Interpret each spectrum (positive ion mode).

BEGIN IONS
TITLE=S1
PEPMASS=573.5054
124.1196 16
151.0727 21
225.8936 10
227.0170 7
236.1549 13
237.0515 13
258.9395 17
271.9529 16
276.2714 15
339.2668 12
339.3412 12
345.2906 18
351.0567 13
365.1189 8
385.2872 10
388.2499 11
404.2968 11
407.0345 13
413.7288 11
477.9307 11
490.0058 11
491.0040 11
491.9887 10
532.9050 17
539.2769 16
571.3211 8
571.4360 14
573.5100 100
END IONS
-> Unassigned. Elutes at 9.8 min.

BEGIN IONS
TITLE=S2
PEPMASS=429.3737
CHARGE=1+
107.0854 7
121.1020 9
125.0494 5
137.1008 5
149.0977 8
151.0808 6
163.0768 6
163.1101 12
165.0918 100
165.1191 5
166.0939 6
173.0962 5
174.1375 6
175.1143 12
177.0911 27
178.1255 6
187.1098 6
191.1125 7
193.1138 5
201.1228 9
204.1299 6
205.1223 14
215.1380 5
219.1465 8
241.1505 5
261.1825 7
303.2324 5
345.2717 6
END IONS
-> Ion formula C29H49O2+; adduct and structure open. Elutes at 9.1 min.
Peak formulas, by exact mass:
- 303.2324: C20H31O2+ (C9H18 lost)
- 205.1223: C13H17O2+
- 177.0911: C11H13O2+
- 173.0962: C12H13O+
- 165.0918: C10H13O2+
- 163.0768: C10H11O2+
- 121.1020: C9H13+
- 107.0854: C8H11+

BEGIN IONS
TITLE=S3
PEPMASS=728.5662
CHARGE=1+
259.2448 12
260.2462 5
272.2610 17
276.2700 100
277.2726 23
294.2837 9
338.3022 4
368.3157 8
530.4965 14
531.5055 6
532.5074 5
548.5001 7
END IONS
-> [M+H]+ of HexCer 35:2;O3, C41H77NO9. Elutes at 8.8 min.
Peak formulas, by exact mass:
- 548.5001: C35H66NO3+ (C6H12O6 lost)
- 532.5074: C35H66NO2+ (C6H12O7 lost)
- 530.4965: C35H64NO2+ (C6H14O7 lost)
- 368.3157: C22H42NO3+
- 276.2700: C19H34N+
- 272.2610: C16H34NO2+

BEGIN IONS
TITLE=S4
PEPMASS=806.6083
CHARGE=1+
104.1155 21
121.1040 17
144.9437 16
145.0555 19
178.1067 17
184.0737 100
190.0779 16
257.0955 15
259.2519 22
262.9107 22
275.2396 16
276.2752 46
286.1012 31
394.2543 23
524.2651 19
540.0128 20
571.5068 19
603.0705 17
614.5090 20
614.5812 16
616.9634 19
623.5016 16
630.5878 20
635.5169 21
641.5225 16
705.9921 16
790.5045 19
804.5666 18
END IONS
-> Formula only (level 4): ion C47H85NO7P+; adduct uncertain. Elutes at 9.9 min.
Peak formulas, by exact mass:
- 635.5169: C39H72O4P+ (C8H13NO3 lost)
- 571.5068: C38H67O3+
- 184.0737: C5H15NO4P+
- 178.1067: C7H16NO4+

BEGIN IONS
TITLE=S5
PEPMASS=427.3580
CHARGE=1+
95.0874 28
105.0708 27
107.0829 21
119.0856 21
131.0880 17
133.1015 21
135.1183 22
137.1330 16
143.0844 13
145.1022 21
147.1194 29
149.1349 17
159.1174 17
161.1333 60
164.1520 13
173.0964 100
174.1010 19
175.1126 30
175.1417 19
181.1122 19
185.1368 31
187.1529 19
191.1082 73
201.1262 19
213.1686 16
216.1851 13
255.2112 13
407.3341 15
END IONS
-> Ion formula C29H47O2+; adduct and structure open. Likely class: Steroids and steroid derivatives. Elutes at 7.9 min.
Possible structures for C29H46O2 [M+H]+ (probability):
- CC(=O)OC1CCC2(C)C(=CCC3C2CCC2(C)C(C(C)C=CCC(C)C)CCC32)C1, p=8%
- CC(=O)OC1CCC2(C)C(=CCC3C2CCC2(C)C(C(C)=CCCC(C)C)CCC32)C1, p=7%
- CC(C=CC1(C(C)C)OC1C)C1CCC2C3CC=C4CC(O)CCC4(C)C3CCC12C, p=4%
- something else, p=81%
Peak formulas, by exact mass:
- 255.2112: C19H27+ (C10H20O2 lost)
- 201.1262: C14H17O+
- 191.1082: C12H15O2+
- 175.1126: C12H15O+
- 173.0964: C12H13O+
- 161.1333: C12H17+
- 159.1174: C12H15+
- 145.1022: C11H13+
- 143.0844: C11H11+
- 137.1330: C10H17+
- 135.1183: C10H15+
- 133.1015: C10H13+
- 119.0856: C9H11+
- 105.0708: C8H9+

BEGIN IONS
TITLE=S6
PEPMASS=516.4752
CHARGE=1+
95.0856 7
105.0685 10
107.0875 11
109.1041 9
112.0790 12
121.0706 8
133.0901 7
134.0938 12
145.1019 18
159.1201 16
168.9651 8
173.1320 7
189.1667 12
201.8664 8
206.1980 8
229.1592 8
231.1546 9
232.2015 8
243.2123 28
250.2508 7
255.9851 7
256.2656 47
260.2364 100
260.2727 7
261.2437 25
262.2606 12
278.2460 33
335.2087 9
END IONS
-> Ion formula C34H62NO2+; adduct and structure open. Likely class: Fatty Acyls. Elutes at 9.3 min.
Peak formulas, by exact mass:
- 278.2460: C18H32NO+
- 260.2364: C18H30N+
- 256.2656: C16H34NO+
- 243.2123: C18H27+
- 229.1592: C16H21O+
- 173.1320: C13H17+
- 145.1019: C11H13+
- 95.0856: C7H11+

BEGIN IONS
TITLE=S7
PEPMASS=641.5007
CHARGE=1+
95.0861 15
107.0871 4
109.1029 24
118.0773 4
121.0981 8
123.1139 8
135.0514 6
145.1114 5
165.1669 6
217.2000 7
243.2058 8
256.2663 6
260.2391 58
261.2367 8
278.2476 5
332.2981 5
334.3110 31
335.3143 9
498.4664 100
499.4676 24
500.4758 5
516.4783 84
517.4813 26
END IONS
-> Ion formula C36H70N2O5P+; adduct and structure open. Another ion of the same compound would help confirm this. Elutes at 8.3 min.
Peak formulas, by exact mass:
- 516.4783: C34H62NO2+ (C2H8NO3P lost)
- 498.4664: C34H60NO+ (C2H10NO4P lost)
- 334.3110: C22H40NO+
- 278.2476: C18H32NO+
- 260.2391: C18H30N+
- 243.2058: C13H27N2O2+
- 121.0981: C4H13N2O2+
- 95.0861: C7H11+

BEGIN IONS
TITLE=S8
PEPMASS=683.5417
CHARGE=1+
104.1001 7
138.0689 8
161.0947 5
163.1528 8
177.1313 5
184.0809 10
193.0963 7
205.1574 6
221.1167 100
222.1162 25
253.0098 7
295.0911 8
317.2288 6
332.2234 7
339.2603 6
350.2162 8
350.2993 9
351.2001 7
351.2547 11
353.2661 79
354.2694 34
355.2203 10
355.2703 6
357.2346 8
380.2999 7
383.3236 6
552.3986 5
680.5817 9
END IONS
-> Ion formula C38H76NaO8+; adduct and structure open. Another ion of the same compound would help confirm this. Elutes at 7.3 min.
Peak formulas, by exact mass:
- 351.2547: C21H35O4+
- 351.2001: C16H31O8+

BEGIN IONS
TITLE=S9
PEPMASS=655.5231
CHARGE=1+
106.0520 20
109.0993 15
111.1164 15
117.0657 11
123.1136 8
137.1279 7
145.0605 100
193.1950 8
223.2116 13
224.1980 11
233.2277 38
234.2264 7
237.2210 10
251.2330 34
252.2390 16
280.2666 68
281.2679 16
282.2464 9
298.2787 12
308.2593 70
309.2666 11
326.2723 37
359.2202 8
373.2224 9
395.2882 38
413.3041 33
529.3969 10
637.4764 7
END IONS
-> Likely formula C37H70N2O7 ([M+H]+, ion C37H71N2O7+). Likely class: Carboxylic acids and derivatives. Elutes at 9.4 min.
Possible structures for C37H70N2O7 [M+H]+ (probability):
- CC(C)CCCCCCCCCCCC(=O)OC(CCCCCCCCCCCC(C)C)CC(=O)NCC(=O)NC(CO)C(=O)O, p=49%
- NAGlySer 15:0/17:0, CCCCCCCCCCCCCCC(=O)OC(CCCCCCCC)CCCCCCCC(=O)NCC(=O)NC(CO)C(=O)O, p=5%
- something else, p=46%
Peak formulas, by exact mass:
- 413.3041: C22H41N2O5+
- 373.2224: C19H33O7+
- 308.2593: C19H34NO2+
- 237.2210: C16H29O+
- 233.2277: C17H29+
- 193.1950: C14H25+
- 145.0605: C5H9N2O3+
- 117.0657: C4H9N2O2+
- 111.1164: C8H15+

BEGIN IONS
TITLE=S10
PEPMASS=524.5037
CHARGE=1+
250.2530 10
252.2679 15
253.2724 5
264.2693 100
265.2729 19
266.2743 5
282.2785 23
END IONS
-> Lipid: Cer 18:1;O2/15:0 (C33H65NO3, [M+H]+). Elutes at 9.6 min.
Peak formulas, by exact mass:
- 282.2785: C18H36NO+
- 264.2693: C18H34N+
- 252.2679: C17H34N+
- 250.2530: C17H32N+

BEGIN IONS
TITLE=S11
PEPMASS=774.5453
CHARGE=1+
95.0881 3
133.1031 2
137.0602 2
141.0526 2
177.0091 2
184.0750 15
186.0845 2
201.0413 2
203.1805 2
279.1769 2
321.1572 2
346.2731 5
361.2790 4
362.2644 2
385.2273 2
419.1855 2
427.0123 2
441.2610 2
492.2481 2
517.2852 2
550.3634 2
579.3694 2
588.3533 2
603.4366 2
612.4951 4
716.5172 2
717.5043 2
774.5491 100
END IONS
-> Precursor ion composition C45H77NO7P+; no structure assigned. Elutes at 8.9 min.
Peak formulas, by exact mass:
- 774.5491: C45H77NO7P+ precursor
- 603.4366: C33H64O7P+ (C12H13N lost)
- 550.3634: C31H53NO5P+
- 492.2481: C26H39NO6P+
- 346.2731: C22H36NO2+
- 279.1769: C20H23O+
- 203.1805: C15H23+
- 137.0602: C8H9O2+

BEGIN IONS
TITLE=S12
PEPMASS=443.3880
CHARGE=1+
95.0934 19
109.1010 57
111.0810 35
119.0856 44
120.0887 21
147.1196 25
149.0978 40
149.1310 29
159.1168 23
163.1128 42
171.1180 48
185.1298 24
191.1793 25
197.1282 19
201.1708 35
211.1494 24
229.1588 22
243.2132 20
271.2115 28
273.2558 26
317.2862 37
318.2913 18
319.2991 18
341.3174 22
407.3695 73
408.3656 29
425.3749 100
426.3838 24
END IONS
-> Ion formula C30H51O2+; adduct and structure open. Elutes at 8.6 min.
Peak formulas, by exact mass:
- 425.3749: C30H49O+ (H2O lost)
- 407.3695: C30H47+ (2 H2O lost)
- 319.2991: C22H39O+ (C8H12O lost)
- 317.2862: C22H37O+ (C8H14O lost)
- 273.2558: C20H33+ (C10H18O2 lost)
- 229.1588: C16H21O+
- 211.1494: C16H19+
- 191.1793: C14H23+
- 171.1180: C13H15+
- 163.1128: C11H15O+
- 159.1168: C12H15+
- 119.0856: C9H11+
- 111.0810: C7H11O+
- 109.1010: C8H13+

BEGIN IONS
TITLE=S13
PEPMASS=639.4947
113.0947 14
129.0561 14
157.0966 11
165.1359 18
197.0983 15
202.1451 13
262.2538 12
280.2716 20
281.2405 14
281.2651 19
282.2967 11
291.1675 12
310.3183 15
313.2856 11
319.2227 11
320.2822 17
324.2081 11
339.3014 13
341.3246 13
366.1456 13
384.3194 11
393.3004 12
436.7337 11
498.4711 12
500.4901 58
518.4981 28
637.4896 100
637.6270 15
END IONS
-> No annotation. Elutes at 9.5 min.

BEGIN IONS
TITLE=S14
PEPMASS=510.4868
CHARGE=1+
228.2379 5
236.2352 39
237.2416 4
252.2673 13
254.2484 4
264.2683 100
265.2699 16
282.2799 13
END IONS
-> Lipid: Cer 32:1;O2 (C32H63NO3, [M+H]+). Sum composition; the individual chains are not resolved. Elutes at 9.4 min.
Peak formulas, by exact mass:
- 282.2799: C18H36NO+
- 264.2683: C18H34N+
- 254.2484: C16H32NO+
- 252.2673: C17H34N+

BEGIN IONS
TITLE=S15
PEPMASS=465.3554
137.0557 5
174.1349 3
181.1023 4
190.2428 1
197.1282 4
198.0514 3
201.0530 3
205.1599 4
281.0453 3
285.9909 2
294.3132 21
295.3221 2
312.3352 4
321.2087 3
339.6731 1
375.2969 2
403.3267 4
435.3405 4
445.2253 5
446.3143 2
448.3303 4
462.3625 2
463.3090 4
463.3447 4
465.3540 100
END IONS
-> No confident match or formula. Elutes at 8.1 min.

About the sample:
Species: Oculina patagonica
MS platform: maXis
Study design: Oculina patagonica corals and the pathogens Vibrio mediterranei and Vibrio coralliilyticus were studied alone and together, in petri-dish cultures and in coral experiments at 20 and 28 °C. Corals were uninfected, infected, or exposed to vibrios enclosed in dialysis membranes. The aim was to see how Vibrio competition changes coral metabolomes.
Run details: method: C18 reversed phase, ESI positive, maXis Q-TOF; treatment: infected with both Vibrio species; material: coral tissue; setting: 20 °C
Title: Metabolomes from O. patagonica - V. mediterranei - V. coralliilyticus co-cultures
